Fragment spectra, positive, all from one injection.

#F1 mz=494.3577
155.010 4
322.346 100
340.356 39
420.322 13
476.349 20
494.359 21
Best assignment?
Lipid LPE O-20:1 (C25H52NO6P, [M+H]+); chains and positions are not fixed. Retention 2007 s.

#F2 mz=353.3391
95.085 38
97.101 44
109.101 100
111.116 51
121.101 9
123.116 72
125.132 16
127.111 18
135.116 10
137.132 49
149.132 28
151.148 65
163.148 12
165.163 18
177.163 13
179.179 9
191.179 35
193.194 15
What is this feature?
Likely formula C23H44O2 ([M+H]+, ion C23H45O2+). Retention 1422 s.

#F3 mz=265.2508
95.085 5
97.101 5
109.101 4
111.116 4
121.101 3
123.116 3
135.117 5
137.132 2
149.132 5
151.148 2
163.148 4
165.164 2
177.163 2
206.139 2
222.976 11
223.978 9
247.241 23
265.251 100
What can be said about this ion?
Ion formula C18H33O+; adduct and structure open. Likely class: Fatty Acyls. Retention 1587 s.

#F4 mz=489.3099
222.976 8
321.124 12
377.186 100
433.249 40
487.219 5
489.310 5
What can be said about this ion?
Likely formula C29H45O4P ([M+H]+, ion C29H46O4P+). Retention 1890 s.
Chance of each structure for C29H45O4P [M+H]+: bis(2,4-ditert-butylphenyl) methyl phosphate, COP(=O)(Oc1ccc(C(C)(C)C)cc1C(C)(C)C)Oc1ccc(C(C)(C)C)cc1C(C)(C)C, p=0.37 | something else, p=0.63

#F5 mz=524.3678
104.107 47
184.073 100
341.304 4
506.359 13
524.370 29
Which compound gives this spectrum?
LPC 18:0, C26H54NO7P, [M+H]+; lysophosphatidylcholine by its class-specific fragments. Retention 1414 s.

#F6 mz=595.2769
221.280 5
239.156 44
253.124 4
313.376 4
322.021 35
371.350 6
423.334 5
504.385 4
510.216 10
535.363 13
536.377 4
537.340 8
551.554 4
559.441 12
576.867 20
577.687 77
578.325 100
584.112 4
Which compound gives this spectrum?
Unassigned. Retention 2247 s.

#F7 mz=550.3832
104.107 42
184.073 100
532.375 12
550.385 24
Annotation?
Fragments are those of a lysophosphatidylcholine. Mass fits LPC 20:1, C28H56NO7P, as [M+H]+. Retention 1449 s.

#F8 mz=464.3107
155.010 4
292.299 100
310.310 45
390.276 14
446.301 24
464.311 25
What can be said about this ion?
Lipid LPE O-18:2 (C23H46NO6P, [M+H]+); chains and positions are not fixed. Retention 1334 s.

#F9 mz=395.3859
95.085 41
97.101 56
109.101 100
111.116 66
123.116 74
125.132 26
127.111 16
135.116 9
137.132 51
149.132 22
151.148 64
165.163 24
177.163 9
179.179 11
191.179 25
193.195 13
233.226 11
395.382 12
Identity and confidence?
Likely formula C26H50O2 ([M+H]+, ion C26H51O2+). Retention 1780 s.

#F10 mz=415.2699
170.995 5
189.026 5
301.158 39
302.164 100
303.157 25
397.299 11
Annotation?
No confident match or formula. Retention 1959 s.

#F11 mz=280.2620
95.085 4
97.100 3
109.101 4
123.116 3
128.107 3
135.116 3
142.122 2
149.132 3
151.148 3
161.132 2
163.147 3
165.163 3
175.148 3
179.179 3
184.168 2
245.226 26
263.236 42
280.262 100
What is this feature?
Ion formula C18H34NO+; adduct and structure open. Likely class: Fatty Acyls. Retention 1329 s.

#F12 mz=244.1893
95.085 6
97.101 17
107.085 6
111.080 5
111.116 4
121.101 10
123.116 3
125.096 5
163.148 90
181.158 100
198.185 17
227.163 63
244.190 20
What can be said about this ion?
Ion formula C13H26NO3+; adduct and structure open. Retention 1682 s.

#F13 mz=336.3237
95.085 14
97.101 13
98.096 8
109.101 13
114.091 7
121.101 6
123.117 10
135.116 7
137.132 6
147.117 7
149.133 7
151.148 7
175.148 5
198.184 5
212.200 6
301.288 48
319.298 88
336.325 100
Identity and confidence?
Ion formula C22H42NO+; adduct and structure open. Retention 1930 s.

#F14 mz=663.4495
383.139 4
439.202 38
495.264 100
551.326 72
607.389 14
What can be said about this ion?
Level 2: Tris(2,4-di-tert-butylphenyl)phosphate | C42H63O4P | [M+H]+ | CC(C)(C)c1ccc(OP(=O)(Oc2ccc(C(C)(C)C)cc2C(C)(C)C)Oc2ccc(C(C)(C)C)cc2C(C)(C)C)c(C(C)(C)C)c1. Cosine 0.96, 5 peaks. Retention 2080 s.

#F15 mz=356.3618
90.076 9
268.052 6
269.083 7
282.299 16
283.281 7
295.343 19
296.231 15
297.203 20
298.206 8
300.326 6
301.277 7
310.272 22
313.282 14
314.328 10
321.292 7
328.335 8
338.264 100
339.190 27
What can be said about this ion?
No confident match or formula. Retention 1922 s.

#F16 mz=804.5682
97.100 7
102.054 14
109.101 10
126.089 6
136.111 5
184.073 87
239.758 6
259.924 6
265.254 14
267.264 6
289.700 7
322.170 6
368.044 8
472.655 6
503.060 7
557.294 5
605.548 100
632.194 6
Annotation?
Likely formula C43H82NO10P ([M+H]+, ion C43H83NO10P+). Likely class: Glycerophospholipids. Retention 2020 s.
Chance of each structure for C43H82NO10P [M+H]+: CCCCCCCCC=CCCCCCCCC(=O)OC(COC(=O)CCCCCCCCCCCCCCCCC)COP(=O)(O)OCCNCC(=O)O, p=0.30 | PT(18:0/18:1(9Z)), CCCCCCCCC=CCCCCCCCC(=O)OC(COC(=O)CCCCCCCCCCCCCCCCC)COP(=O)(O)OC(C)C(N)C(=O)O, p=0.11 | CCCCCCCCC=CCCCCCCCC(=O)OC(COC(=O)CCCCCCCCCCCCCCCCC)COP(=O)(O)OCC(NC)C(=O)O, p=0.03 | something else, p=0.56

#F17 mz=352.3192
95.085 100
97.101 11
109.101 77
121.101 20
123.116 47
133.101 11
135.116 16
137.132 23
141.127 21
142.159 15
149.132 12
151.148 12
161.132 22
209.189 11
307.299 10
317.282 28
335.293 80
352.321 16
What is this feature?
Ion formula C22H42NO2+; adduct and structure open. Retention 1259 s.

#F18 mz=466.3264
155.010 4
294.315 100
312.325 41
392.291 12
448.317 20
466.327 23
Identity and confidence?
Likely formula C23H48NO6P ([M+H]+, ion C23H49NO6P+). Retention 1566 s.

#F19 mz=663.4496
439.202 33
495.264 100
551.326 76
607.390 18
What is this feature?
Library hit: Tris(2,4-di-tert-butylphenyl)phosphate; C42H63O4P; [M+H]+; CC(C)(C)c1ccc(OP(=O)(Oc2ccc(C(C)(C)C)cc2C(C)(C)C)Oc2ccc(C(C)(C)C)cc2C(C)(C)C)c(C(C)(C)C)c1. Class: Organic acids and derivatives / Organic phosphoric acids and derivatives. Retention 2142 s.

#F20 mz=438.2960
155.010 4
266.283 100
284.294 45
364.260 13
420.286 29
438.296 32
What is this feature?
[M+H]+ of LPE O-16:1, C21H44NO6P; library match, given at the level the spectrum supports. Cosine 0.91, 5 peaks. Retention 1278 s.

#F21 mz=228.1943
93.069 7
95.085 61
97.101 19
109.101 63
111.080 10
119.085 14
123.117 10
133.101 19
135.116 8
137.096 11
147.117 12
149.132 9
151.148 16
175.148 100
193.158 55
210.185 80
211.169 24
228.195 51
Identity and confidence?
Ion formula C13H26NO2+; adduct and structure open. Likely class: Fatty Acyls. Retention 1677 s.

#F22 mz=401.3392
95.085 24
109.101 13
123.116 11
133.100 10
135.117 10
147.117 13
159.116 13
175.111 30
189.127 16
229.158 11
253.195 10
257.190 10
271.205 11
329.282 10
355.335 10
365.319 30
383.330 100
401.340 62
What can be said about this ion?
Ion formula C27H45O2+; adduct and structure open. Retention 2100 s.

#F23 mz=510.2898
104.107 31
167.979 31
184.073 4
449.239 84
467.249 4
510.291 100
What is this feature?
No annotation. Retention 1611 s.

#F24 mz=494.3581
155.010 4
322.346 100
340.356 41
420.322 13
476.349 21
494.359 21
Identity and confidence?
Lipid LPE O-20:1 (C25H52NO6P, [M+H]+); chains and positions are not fixed. Retention 1947 s.

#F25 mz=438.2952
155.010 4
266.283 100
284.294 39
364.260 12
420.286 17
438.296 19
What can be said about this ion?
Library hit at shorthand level: LPE O-16:1 | C21H44NO6P | [M+H]+. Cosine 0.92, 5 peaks. Retention 1335 s.

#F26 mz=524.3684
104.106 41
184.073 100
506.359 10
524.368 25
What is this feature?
Level 3: LPC 18:0 | C26H54NO7P | [M+H]+. Retention 1477 s.

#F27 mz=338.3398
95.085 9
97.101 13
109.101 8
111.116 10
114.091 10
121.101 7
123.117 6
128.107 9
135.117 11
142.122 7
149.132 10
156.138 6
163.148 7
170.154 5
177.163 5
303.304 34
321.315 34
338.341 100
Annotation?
Lipid FA 22:1 amide (C22H43NO, [M+H]+), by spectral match. Class: fatty acid amide. Retention 2254 s.

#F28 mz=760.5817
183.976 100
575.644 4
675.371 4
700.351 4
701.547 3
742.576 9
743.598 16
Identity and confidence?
Ion formula C42H83NO8P+; adduct and structure open. Likely class: Glycerophospholipids. Retention 1395 s.

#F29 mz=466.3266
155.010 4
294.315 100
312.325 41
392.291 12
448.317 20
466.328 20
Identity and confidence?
Likely formula C23H48NO6P ([M+H]+, ion C23H49NO6P+). Likely class: Glycerophospholipids. Retention 1630 s.

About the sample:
Sample origin: Homo sapiens
Instrument: LTQ Orbitrap Velos
Method: lipidomics, positive mode
Time: 0 hours
Material: Calu-3 2B4 cells
Treatment: MERS-CoV delta16 mutant infection
Title: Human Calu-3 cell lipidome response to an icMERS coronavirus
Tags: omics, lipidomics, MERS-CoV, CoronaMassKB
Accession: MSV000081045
